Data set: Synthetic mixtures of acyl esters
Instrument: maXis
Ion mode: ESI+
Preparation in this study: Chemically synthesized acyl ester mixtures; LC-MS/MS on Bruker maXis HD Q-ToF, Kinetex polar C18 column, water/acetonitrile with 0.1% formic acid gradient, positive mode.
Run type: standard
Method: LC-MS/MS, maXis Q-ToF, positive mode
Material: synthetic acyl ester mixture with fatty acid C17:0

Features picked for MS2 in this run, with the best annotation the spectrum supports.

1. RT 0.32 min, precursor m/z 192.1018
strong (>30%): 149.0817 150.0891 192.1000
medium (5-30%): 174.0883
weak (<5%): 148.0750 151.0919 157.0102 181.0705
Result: Best ion formula, uncertain: C11H14NO2+.
Peaks:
192.1000 C11H14NO2+ (precursor)
174.0883 C11H12NO+
150.0891 C9H12NO+
148.0750 C9H10NO+

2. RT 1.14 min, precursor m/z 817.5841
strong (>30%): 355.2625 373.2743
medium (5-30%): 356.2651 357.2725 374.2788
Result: The ion is C48H81O10+. Class: Steroids and steroid derivatives.
Chance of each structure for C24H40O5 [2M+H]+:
cholic acid, CC(CCC(=O)O)C1CCC2C3C(O)CC4CC(O)CCC4(C)C3CC(O)C12C 0.30
not listed 0.70
Peaks:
357.2725 C24H37O2+
355.2625 C24H35O2+

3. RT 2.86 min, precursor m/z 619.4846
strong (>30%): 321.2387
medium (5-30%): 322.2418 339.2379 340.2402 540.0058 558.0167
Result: The ion is C36H68NaO6+.
